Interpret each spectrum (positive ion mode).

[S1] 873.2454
(85.0302, 45)
(119.0504, 27) [C8H7O+]
(127.0394, 27) [C6H7O3+]
(129.0562, 45)
(147.0443, 999) [C9H7O2+]
(148.0484, 107)
(165.0560, 79) [C9H9O3+]
(287.0551, 415) [C15H11O6+]
(288.0578, 62)
(289.0619, 41)
(291.0854, 108) [C15H15O6+]
(309.0971, 420) [C15H17O7+]
(310.0962, 75)
(622.0295, 27)
Annotation?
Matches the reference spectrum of camellikaempferoside A. Formula C41H44O21, ion [M+H]+, structure CC1OC(OCC2OC(Oc3c(-c4ccc(O)cc4)oc4cc(O)cc(O)c4c3=O)C(OC(=O)C=Cc3ccc(O)cc3)C(OC3OCC(O)C(O)C3O)C2O)C(O)C(O)C1O. A positional isomer or stereoisomer could give the same spectrum. Class: Flavonoids. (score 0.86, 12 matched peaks). Eluted at 4.6 min.

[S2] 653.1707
(69.0345, 30)
(81.0339, 56) [C5H5O+]
(85.0291, 92) [C4H5O2+]
(97.0283, 64) [C5H5O2+]
(99.0448, 73) [C5H7O2+]
(109.0303, 227)
(110.0317, 31)
(111.0448, 103) [C6H7O2+]
(112.0487, 32)
(127.0397, 464) [C6H7O3+]
(128.0374, 40)
(139.0390, 52) [C7H7O3+]
(145.0480, 193)
(146.0557, 37)
(149.0621, 33)
(169.0480, 64)
(187.0614, 758) [C8H11O5+]
(188.0642, 89)
(205.0719, 243) [C8H13O6+]
(206.0752, 43)
(237.0762, 33)
(303.0503, 999) [C15H11O7+]
(304.0534, 100)
(315.1022, 31)
(345.0684, 42)
(622.0378, 66)
Which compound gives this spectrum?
Ion C29H33O17+, likely [M+H]+ of C29H32O17; structure open. Class: Flavonoids. Estimated probability 0.98. Eluted at 4.3 min.
Ranked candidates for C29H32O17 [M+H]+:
- CC(=O)OCC1OC(OC2C(C)OC(Oc3c(-c4ccc(O)c(O)c4)oc4cc(O)cc(O)c4c3=O)C(O)C2O)C(O)C(O)C1O (11%)
- something else (89%)

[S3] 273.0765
(123.0444, 999) [C7H7O2+ loss of C8H6O3]
(124.0482, 88)
(139.0401, 107) [C7H7O3+ loss of C8H6O2]
(147.0445, 176) [C9H7O2+ loss of C6H6O3]
(263.0079, 68)
(271.0591, 44)
What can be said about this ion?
Ion C15H13O5+, likely [M+H]+ of C15H12O5; structure open. Estimated probability 0.91. Eluted at 3.7 min.

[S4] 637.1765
(81.0339, 56) [C5H5O+]
(83.0498, 44) [C5H7O+]
(85.0293, 90) [C4H5O2+]
(97.0299, 57)
(99.0440, 41) [C5H7O2+]
(103.0398, 43) [C4H7O3+]
(109.0293, 339) [C6H5O2+]
(110.0324, 17)
(111.0449, 72) [C6H7O2+]
(127.0392, 664) [C6H7O3+]
(128.0430, 60)
(133.0493, 31)
(139.0395, 18)
(145.0505, 193) [C6H9O4+]
(149.0601, 15)
(169.0499, 118) [C8H9O4+]
(187.0607, 681) [C8H11O5+]
(188.0639, 71)
(189.0653, 15)
(205.0707, 318) [C8H13O6+]
(206.0736, 31)
(237.0760, 29)
(255.0883, 19)
(287.0548, 999) [C15H11O6+]
(288.0595, 138)
(289.0619, 26)
(315.1108, 18)
(329.0632, 19)
Identity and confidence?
The ion is C29H33O16+. Class: Flavonoids. Estimated probability 0.98. Eluted at 4.5 min.

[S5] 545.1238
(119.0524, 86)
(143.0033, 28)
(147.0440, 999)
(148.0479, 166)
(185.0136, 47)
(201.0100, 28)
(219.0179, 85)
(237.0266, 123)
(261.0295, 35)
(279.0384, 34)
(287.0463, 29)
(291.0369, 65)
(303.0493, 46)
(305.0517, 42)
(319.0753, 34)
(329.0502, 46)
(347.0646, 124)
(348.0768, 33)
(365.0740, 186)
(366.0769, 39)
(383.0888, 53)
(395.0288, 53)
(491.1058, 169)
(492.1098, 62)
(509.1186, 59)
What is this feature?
Not annotated. Eluted at 4.4 min.

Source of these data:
Species: Camellia sinensis
MS platform: maXis
Extract: ethanol-water (9:1)
Method: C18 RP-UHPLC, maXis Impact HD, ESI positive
Strain: White tea
Brand: Numi
Time: 240 minutes brewing
Material: brewed tea beverage
Study: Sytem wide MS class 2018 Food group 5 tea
